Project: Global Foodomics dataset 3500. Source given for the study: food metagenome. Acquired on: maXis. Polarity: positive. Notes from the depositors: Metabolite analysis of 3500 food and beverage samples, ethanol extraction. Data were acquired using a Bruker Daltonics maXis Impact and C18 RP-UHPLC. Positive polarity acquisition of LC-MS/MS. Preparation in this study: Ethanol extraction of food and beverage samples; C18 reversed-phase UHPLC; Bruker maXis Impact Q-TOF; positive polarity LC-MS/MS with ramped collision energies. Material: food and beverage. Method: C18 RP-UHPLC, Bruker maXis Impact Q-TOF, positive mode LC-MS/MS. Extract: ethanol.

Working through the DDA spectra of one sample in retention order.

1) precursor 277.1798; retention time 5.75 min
115.0538 (8, C9H7+ (C8H18O3 lost)), 116.0611 (2), 117.0699 (39, C9H9+ (C8H16O3 lost)), 118.0733 (3), 122.0357 (3), 137.0599 (35, C8H9O2+ (C9H16O lost)), 138.0622 (2), 143.0495 (10, C10H7O+ (C7H18O2 lost)), 144.0561 (2), 145.0646 (100, C10H9O+ (C7H16O2 lost)), 146.0682 (10), 155.0602 (3), 157.0647 (3), 161.0582 (2), 162.0674 (33, C10H10O2+•), 163.0717 (4), 175.0751 (6, C11H11O2+ (C6H14O lost)), 176.0822 (2), 177.0906 (71, C11H13O2+ (C6H12O lost)), 178.0949 (7), 189.0907 (4, C12H13O2+ (C5H12O lost)), 275.2780 (4)
Identity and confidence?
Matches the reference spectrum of 6-Gingerol. Formula C17H26O4, ion [M+H-H2O]+, structure CCCCCC(O)CC(=O)CCc1ccc(O)c(OC)c1. Belongs to Phenols.

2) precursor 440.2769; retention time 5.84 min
104.1064 (16, C5H14NO+), 125.0008 (14), 184.0742 (100, C5H15NO4P+), 257.2101 (5, C15H29O3+ (C5H14NO4P lost)), 258.1118 (5), 422.2639 (5), 440.2799 (5, C20H43NO7P+ precursor)
What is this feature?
lysophosphatidylcholine; LPC 12:0; C20H42NO7P; [M+H]+.

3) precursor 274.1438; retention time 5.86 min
105.0331 (2, C7H5O+ (C9H15NO2 lost)), 115.0541 (32, C9H7+ (C7H13NO3 lost)), 116.0576 (4), 117.0699 (6, C9H9+ (C7H11NO3 lost)), 135.0095 (1), 135.0438 (100, C8H7O2+ (C8H13NO lost)), 136.0474 (7), 143.0487 (35, C10H7O+ (C6H13NO2 lost)), 144.0536 (3), 145.0649 (6, C10H9O+ (C6H11NO2 lost)), 150.0549 (6, C8H8NO2+ (C8H12O lost)), 159.0437 (7, C10H7O2+ (C6H13NO lost)), 171.0446 (24, C11H7O2+ (C5H13NO lost)), 172.0469 (3), 173.0595 (12, C11H9O2+ (C5H11NO lost)), 175.0748 (2, C11H11O2+ (C5H9NO lost)), 201.0543 (83, C12H9O3+ (C4H11N lost)), 202.0588 (8), 203.0630 (1), 206.1141 (2), 218.0815 (1, C12H12NO3+ (C4H8 lost)), 274.1435 (7, C16H20NO3+ precursor)
What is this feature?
Piperlonguminine, C16H19NO3, [M+H]+, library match (level 2). SMILES CC(C)CNC(=O)C=CC=Cc1ccc2c(c1)OCO2. (Organoheterocyclic compounds / Benzodioxoles)

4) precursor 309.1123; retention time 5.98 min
91.0545 (2, C7H7+), 107.0489 (3, C7H7O+), 119.0488 (18, C8H7O+ (C11H10O3 lost)), 120.0533 (1), 121.0649 (2, C8H9O+ (C11H8O3 lost)), 131.0490 (9, C9H7O+ (C10H10O3 lost)), 147.0438 (100, C9H7O2+ (C10H10O2 lost)), 148.0475 (8), 189.0553 (3, C11H9O3+ (C8H8O lost)), 197.0961 (2, C14H13O+ (C5H4O3 lost)), 225.0910 (13, C15H13O2+ (C4H4O2 lost)), 226.0945 (2)
Best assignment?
C19H16O4, seen as [M+H]+. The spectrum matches Bisdemethoxycurcumin, O=C(C=Cc1ccc(O)cc1)CC(=O)C=Cc1ccc(O)cc1 (MSI level 2). Alternative with the same formula: 5-hydroxy-1,7-bis(4-hydroxyphenyl)hepta-1,4,6-trien-3-one (O=C(C=Cc1ccc(O)cc1)C=C(O)C=Cc1ccc(O)cc1). Compound class: Diarylheptanoids.

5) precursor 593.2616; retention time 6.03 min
286.1434 (2), 305.1183 (1), 308.1257 (100, C17H19NNaO3+), 309.1295 (19), 310.1314 (2), 314.1221 (1), 326.1359 (15, C17H21NNaO4+), 327.1394 (3), 447.6849 (2), 456.6904 (2)
What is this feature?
The ion is C34H38N2NaO6+. (p = 0.96)

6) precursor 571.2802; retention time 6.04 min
135.0439 (2), 201.0545 (20, C12H9O3+), 202.0582 (2), 286.1439 (100, C17H20NO3+), 287.1472 (19), 288.1497 (2)
Annotation?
The ion is C34H39N2O6+. Class: Benzodioxoles. (p = 1.00)

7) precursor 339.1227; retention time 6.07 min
91.0543 (2), 117.0333 (8, C8H5O+), 119.0487 (17, C8H7O+), 131.0488 (10, C9H7O+), 136.0509 (3), 137.0590 (4, C8H9O2+), 145.0282 (41, C9H5O2+ (C11H14O3 lost)), 146.0314 (5), 147.0436 (100, C9H7O2+ coumaroyl acylium), 148.0472 (10), 149.0587 (8, C9H9O2+ (C11H10O3 lost)), 151.0755 (4, C9H11O2+ (C11H8O3 lost)), 161.0597 (4, C10H9O2+ (C10H10O3 lost)), 177.0546 (63, C10H9O3+ feruloyl acylium), 178.0581 (6), 189.0546 (4, C11H9O3+ (C9H10O2 lost)), 195.0800 (9, C14H11O+ (C6H8O4 lost)), 219.0653 (3, C12H11O4+ (C8H8O lost)), 223.0750 (26, C15H11O2+ (C5H8O3 lost)), 224.0808 (5), 255.1017 (23, C16H15O3+ (C4H4O2 lost)), 256.1050 (4)
Which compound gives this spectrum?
Demethoxycurcumin, C20H18O5, [M+H]+, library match (level 2). SMILES COc1cc(C=CC(=O)CC(=O)C=Cc2ccc(O)cc2)ccc1O. Belongs to Diarylheptanoids.

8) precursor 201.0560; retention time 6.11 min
107.0870 (7), 115.0540 (100, C9H7+ (C3H2O3 lost)), 116.0591 (13), 135.1150 (5), 143.0497 (35, C10H7O+ (C2H2O2 lost)), 171.0456 (15), 201.0567 (20, C12H9O3+ precursor)
Annotation?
The ion is C12H9O3+. Class: Benzodioxoles. (p = 1.00).
Ranked candidates: Piperic Acid, O=C(O)C=CC=Cc1ccc2c(c1)OCO2 as [M+H-H2O]+, p=0.30 | 4-(1,3-benzodioxol-5-ylmethylidene)cyclobut-2-en-1-one, O=C1C=CC1=Cc1ccc2c(c1)OCO2 as [M+H]+, p=0.03 | none of these, p=0.67

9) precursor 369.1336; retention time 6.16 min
89.0389 (2, C7H5+), 117.0336 (11, C8H5O+), 134.0358 (1), 136.0517 (5), 137.0596 (5, C8H9O2+), 145.0282 (63, C9H5O2+), 146.0326 (8), 149.0597 (10, C9H9O2+), 151.0398 (2, C8H7O3+), 151.0754 (7, C9H11O2+), 161.0595 (16, C10H9O2+), 162.0639 (2), 175.0750 (2, C11H11O2+ (C10H10O4 lost)), 177.0546 (100, C10H9O3+ (C11H12O3 lost)), 178.0579 (9), 219.0648 (4, C12H11O4+ (C9H10O2 lost)), 221.0596 (3, C15H9O2+ (C6H12O4 lost)), 225.0911 (6, C15H13O2+ (C6H8O4 lost)), 253.0858 (16, C16H13O3+ (C5H8O3 lost)), 254.0909 (3), 285.1120 (16, C17H17O4+ (C4H4O2 lost)), 286.1159 (2)
What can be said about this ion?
Level 2: curcumin | C21H20O6 | [M+H]+ | COc1cc(C=CC(=O)CC(=O)C=Cc2ccc(O)c(OC)c2)ccc1O Alternative with the same formula: COc1cc(C=CC(=O)C=C(O)C=Cc2ccc(O)c(OC)c2)ccc1O. Belongs to Phenylpropanoids and polyketides / Diarylheptanoids.

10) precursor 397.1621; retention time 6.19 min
137.0538 (2), 146.0345 (2), 176.0458 (3), 201.0519 (11, C10H10NaO3+ (C11H16O3 lost)), 202.0559 (3), 203.0617 (3), 213.0903 (2, C14H13O2+ (C7H13NaO4 lost)), 216.0755 (100, C11H13NaO3+•), 217.0823 (19), 219.0646 (2), 234.0845 (2), 246.1837 (2), 397.1621 (41, C21H26NaO6+ precursor)
Annotation?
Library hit: 4-[2-(2,6-dimethoxy-4-prop-2-enylphenoxy)-1-hydroxypropyl]-2-methoxyphenol; C21H26O6; [M+Na]+; C=CCc1cc(OC)c(OC(C)C(O)c2ccc(O)c(OC)c2)c(OC)c1. Belongs to Lignans, neolignans and related compounds.

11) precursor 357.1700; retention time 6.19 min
103.0550 (6, C8H7+), 105.0699 (11, C8H9+), 118.0412 (20, C8H6O+•), 120.0595 (3), 122.0729 (4), 124.0518 (11, C7H8O2+•), 131.0495 (5, C9H7O+), 133.0643 (34, C9H9O+), 134.0706 (6), 135.0433 (3, C8H7O2+), 135.0804 (10, C9H11O+), 137.0611 (4), 147.0401 (7), 150.0684 (19, C9H10O2+•), 151.0734 (7), 161.0590 (11, C10H9O2+ (C11H16O3 lost)), 163.0731 (3), 164.0820 (6), 165.0907 (42, C10H13O2+ (C11H12O3 lost)), 166.0955 (4), 193.0860 (100, C11H13O3+ (C10H12O2 lost)), 194.0878 (11)
Best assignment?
Level 2: 4-[2-(2,6-dimethoxy-4-prop-2-enylphenoxy)-1-hydroxypropyl]-2-methoxyphenol | C21H26O6 | [M+H-H2O]+ | C=CCc1cc(OC)c(OC(C)C(O)c2ccc(O)c(OC)c2)c(OC)c1. Compound class: Lignans, neolignans and related compounds.

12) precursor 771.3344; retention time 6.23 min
177.0510 (3), 216.0753 (19, C11H13NaO3+•), 217.0804 (4), 397.0843 (3), 397.1625 (100), 398.1650 (21), 399.1692 (6), 437.1944 (3)
Best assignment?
The ion is C42H52NaO12+. (p = 0.94)

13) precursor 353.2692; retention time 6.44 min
93.0691 (15, C7H9+), 95.0859 (18, C7H11+), 105.0706 (6, C8H9+), 107.0844 (17), 109.1018 (7, C8H13+), 121.1008 (21, C9H13+), 123.1152 (10), 131.0831 (14), 135.1178 (19), 137.0602 (100, C8H9O2+), 138.0667 (7), 145.1015 (8, C11H13+), 147.1157 (6), 149.1336 (25), 159.1170 (9, C12H15+ (C9H22O4 lost)), 161.1326 (13, C12H17+ (C9H20O4 lost)), 163.1462 (8), 173.1334 (8), 177.1651 (8), 243.2087 (9), 261.2219 (57, C18H29O+ (C3H8O3 lost)), 262.2255 (7)
Best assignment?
Likely formula C21H36O4 ([M+H]+, ion C21H37O4+). (p = 0.88)

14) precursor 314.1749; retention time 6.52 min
103.0545 (13, C8H7+), 112.0758 (8, C6H10NO+), 131.0489 (51, C9H7O+ (C10H17NO2 lost)), 132.0519 (5), 135.0438 (3), 138.0914 (11, C8H12NO+ (C11H12O2 lost)), 141.0696 (77, C11H9+ (C8H15NO3 lost)), 142.0729 (9), 149.0589 (3), 159.0450 (3), 161.0597 (14, C10H9O2+ (C9H15NO lost)), 164.1072 (4), 169.0647 (100, C12H9O+ (C7H15NO2 lost)), 170.0683 (14), 197.0598 (28, C13H9O2+ (C6H15NO lost)), 198.0637 (4), 199.0752 (24, C13H11O2+ (C6H13NO lost)), 200.0781 (3), 227.0699 (52, C14H11O3+ (C5H13N lost)), 228.0735 (8), 312.1594 (4), 314.1744 (3, C19H24NO3+ precursor)
What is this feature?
The ion is C19H24NO3+. Class: Benzodioxoles. (p = 1.00)

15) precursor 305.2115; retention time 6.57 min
115.0547 (6, C9H7+ (C10H22O3 lost)), 117.0695 (27, C9H9+ (C10H20O3 lost)), 118.0728 (3), 122.0373 (2), 137.0590 (35, C8H9O2+ (C11H20O lost)), 138.0628 (3), 143.0489 (5, C10H7O+ (C9H22O2 lost)), 144.0542 (2), 145.0642 (100, C10H9O+ (C9H20O2 lost)), 146.0673 (10), 155.0610 (2), 157.0653 (2), 161.0549 (1), 162.0677 (30, C10H10O2+•), 163.0715 (3), 175.0755 (6, C11H11O2+ (C8H18O lost)), 177.0913 (87, C11H13O2+ (C8H16O lost)), 178.0956 (9), 179.0721 (1), 189.0912 (5, C12H13O2+ (C7H16O lost)), 203.1055 (2), 287.1991 (2)
Identity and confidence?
The ion is C19H29O3+. Class: Phenols. (p = 1.00)

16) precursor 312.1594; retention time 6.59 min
103.0539 (5, C8H7+), 112.0753 (7, C6H10NO+), 115.0540 (2), 131.0487 (19, C9H7O+ (C10H15NO2 lost)), 132.0522 (2), 135.0441 (2), 138.0911 (5, C8H12NO+ (C11H10O2 lost)), 141.0696 (80, C11H9+ (C8H13NO3 lost)), 142.0728 (9), 159.0441 (3), 161.0595 (6, C10H9O2+ (C9H13NO lost)), 164.1073 (3), 169.0646 (100, C12H9O+ (C7H13NO2 lost)), 170.0680 (12), 185.0596 (1), 197.0598 (24, C13H9O2+ (C6H13NO lost)), 198.0626 (3), 199.0749 (22, C13H11O2+ (C6H11NO lost)), 200.0788 (3), 227.0700 (46, C14H11O3+ (C5H11N lost)), 228.0735 (6), 312.1591 (3, C19H22NO3+ precursor)
Best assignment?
The ion is C19H22NO3+. Class: Benzodioxoles. (p = 1.00)

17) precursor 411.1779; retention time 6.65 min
133.0637 (29), 176.0446 (3), 201.0524 (16, C10H10NaO3+), 203.0685 (3), 216.0757 (100, C11H13NaO3+•), 217.0796 (22), 218.0827 (3), 234.0838 (5), 411.1785 (33, C22H28NaO6+ precursor)
Identity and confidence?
Likely formula C22H28O6 ([M+Na]+, ion C22H28NaO6+). (p = 0.96).
Ranked candidates for C22H28O6 [M+Na]+: C=CCc1cc(OC)c(OC(C)C(O)c2ccc(OC)c(OC)c2)c(OC)c1, p=0.30 | C=CCc1cc(OC)c(OC(C)C(OC)c2ccc(O)c(OC)c2)c(OC)c1, p=0.19 | none of these, p=0.51

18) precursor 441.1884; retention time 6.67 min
176.0435 (4), 177.0556 (2), 193.0875 (1), 194.0903 (2), 195.0887 (3), 201.0522 (9, C10H10NaO3+), 202.0553 (2), 203.0675 (3, C10H12NaO3+), 213.0840 (1), 214.0935 (2), 216.0763 (100, C11H13NaO3+•), 217.0789 (17), 218.0874 (1), 233.0793 (2, C11H14NaO4+), 234.0862 (4), 247.0920 (1), 299.2604 (2), 316.1857 (2), 441.1871 (36, C23H30NaO7+ precursor)
Identity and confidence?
Putatively 2-(4-Allyl-2,6-dimethoxyphenoxy)-1-(3,4,5-trimethoxyphenyl)-1-propanol (C23H30O7, [M+Na]+): C=CCc1cc(OC)c(OC(C)C(O)c2cc(OC)c(OC)c(OC)c2)c(OC)c1. Compound class: Lignans, neolignans and related compounds.

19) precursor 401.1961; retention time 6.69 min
105.0680 (5), 115.0536 (4, C9H7+), 118.0413 (10), 119.0447 (4), 124.0513 (8), 133.0640 (24, C9H9O+), 135.0809 (5, C9H11O+), 150.0671 (14, C9H10O2+•), 151.0736 (5), 161.0618 (4), 165.0903 (24, C10H13O2+), 169.0889 (5), 177.0515 (6), 193.0857 (100, C11H13O3+), 194.0894 (10), 208.1091 (28, C12H16O3+•), 266.1495 (6)
What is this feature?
C23H30O7, seen as [M+H-H2O]+. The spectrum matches 2-(4-Allyl-2,6-dimethoxyphenoxy)-1-(3,4,5-trimethoxyphenyl)-1-propanol, c1c(CC=C)cc(OC)c(OC(C)C(O)c2cc(OC)c(OC)c(OC)c2)c1OC (MSI level 2). Class: Lignans, neolignans and related compounds.

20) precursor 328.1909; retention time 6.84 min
96.0441 (1), 103.0536 (20, C8H7+), 104.0590 (3), 131.0489 (100, C9H7O+ (C11H19NO2 lost)), 132.0525 (8), 135.0440 (1), 149.0607 (1), 152.1060 (6, C9H14NO+ (C11H12O2 lost)), 161.0595 (22, C10H9O2+ (C10H17NO lost)), 162.0646 (3), 167.1299 (7), 187.0771 (1), 328.1899 (2, C20H26NO3+ precursor)
What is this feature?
The ion is C20H26NO3+. Class: Benzodioxoles. (p = 1.00)

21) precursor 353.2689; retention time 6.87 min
79.0542 (18, C6H7+), 81.0698 (21, C6H9+), 93.0710 (33), 95.0855 (34, C7H11+), 105.0710 (18), 107.0859 (32, C8H11+), 109.1012 (40, C8H13+), 119.0863 (16, C9H11+), 121.1013 (44, C9H13+), 123.1158 (15, C9H15+), 131.0849 (29, C10H11+), 133.1004 (31, C10H13+), 135.1180 (48), 145.1018 (26, C11H13+), 147.1177 (21, C11H15+), 149.1320 (38, C11H17+), 161.1326 (16, C12H17+ (C9H20O4 lost)), 163.1488 (16, C12H19+ (C9H18O4 lost)), 173.1322 (36, C13H17+ (C8H20O4 lost)), 177.1622 (15), 243.2101 (25, C18H27+ (C3H10O4 lost)), 261.2203 (100, C18H29O+ (C3H8O3 lost))
Which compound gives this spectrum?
Likely formula C21H36O4 ([M+H]+, ion C21H37O4+). Class: Fatty Acyls. (p = 0.97)

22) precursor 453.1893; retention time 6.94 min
105.0702 (3, C8H9+), 118.0408 (5), 124.0525 (3), 133.0641 (12, C9H9O+), 134.0713 (2), 135.0808 (3, C9H11O+), 137.0588 (1, C8H9O2+), 150.0684 (6), 151.0745 (2), 161.0583 (4), 162.0640 (1), 163.0741 (1), 165.0904 (17, C10H13O2+), 166.0941 (1), 178.0987 (6), 193.0855 (100, C11H13O3+), 194.0891 (12), 195.0904 (2), 393.1661 (4, C22H26NaO5+ (C2H4O2 lost)), 394.1698 (1)
Best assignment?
Neutral formula C24H30O7 ([M+Na]+); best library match 2-(4-Allyl-2,6-dimethoxyphenoxy)-1-(3,4-dimethoxyphenyl)propyl acetate, SMILES C(C)(Oc1c(OC)cc(CC=C)cc1OC)C(OC(C)=O)c1ccc(OC)c(OC)c1. Isomers are not excluded. Class: Benzene and substituted derivatives.

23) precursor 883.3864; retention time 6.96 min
193.0857 (100, C11H13O3+), 194.0889 (11), 313.2734 (2), 371.1882 (4), 393.1688 (30), 394.1709 (11), 451.2274 (6, C31H31O3+), 452.2325 (3), 453.1892 (26), 454.1913 (6)
What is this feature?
The ion is C48H60NaO14+. Class: Benzene and substituted derivatives. (p = 0.99).
Ranked candidates for C24H30O7 [2M+Na]+: C=CCc1cc(OC)c(OC(C)C(OC(C)=O)c2ccc(OC)c(OC)c2)c(OC)c1, p=0.30 | C=CCc1ccc(OC)c(OC(C)C(OC(C)=O)c2ccc(OC)c(OC)c2)c1OC, p=0.16 | Piperkadsin b, C=CCC1(C(C)C(OC(C)=O)c2ccc(OC)c(OC)c2)C=C(OC)C(OC)=CC1=O, p=0.06 | none of these, p=0.48

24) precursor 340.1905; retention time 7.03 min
84.0809 (4, C5H10N+), 86.0965 (2), 103.0539 (16, C8H7+), 104.0565 (2), 112.0755 (65, C6H10NO+), 113.0785 (4), 131.0487 (100, C9H7O+), 132.0526 (8), 135.0446 (4), 136.0751 (3), 138.0913 (21, C8H12NO+), 150.0919 (4, C9H12NO+ (C12H14O2 lost)), 151.0972 (3), 161.0594 (35, C10H9O2+ (C11H17NO lost)), 162.0617 (3), 164.1070 (26, C10H14NO+ (C11H12O2 lost)), 165.1090 (4), 178.1215 (8), 179.1304 (54, C11H17NO+•), 180.1330 (6), 227.1073 (3), 340.1908 (29, C21H26NO3+ precursor)
Best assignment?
The ion is C21H26NO3+. Class: Benzodioxoles. (p = 0.99)

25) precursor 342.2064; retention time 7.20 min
86.0964 (4, C5H12N+), 98.0962 (4, C6H12N+), 103.0524 (2), 112.0760 (10, C6H10NO+), 131.0489 (13, C9H7O+), 135.0439 (100, C8H7O2+), 136.0478 (6), 138.0907 (7, C8H12NO+), 145.0665 (2), 149.0597 (3, C9H9O2+ (C12H19NO lost)), 157.0658 (3), 159.0445 (4, C10H7O2+ (C11H21NO lost)), 161.0602 (7, C10H9O2+ (C11H19NO lost)), 171.1176 (2, C13H15+ (C8H13NO3 lost)), 185.0948 (2), 187.0753 (3, C12H11O2+ (C9H17NO lost)), 199.1111 (7, C14H15O+ (C7H13NO2 lost)), 220.1704 (4, C14H22NO+ (C7H6O2 lost)), 229.1221 (14, C15H17O2+ (C6H11NO lost)), 230.1245 (2), 314.2117 (2, C20H28NO2+ (CO lost)), 342.2065 (40, C21H28NO3+ precursor)
Which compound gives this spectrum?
C21H27NO3, seen as [M+H]+. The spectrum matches Pipernonaline, O=C(C=CCCCCC=Cc1ccc2c(c1)OCO2)N1CCCCC1 (MSI level 2). Belongs to Benzodioxoles.
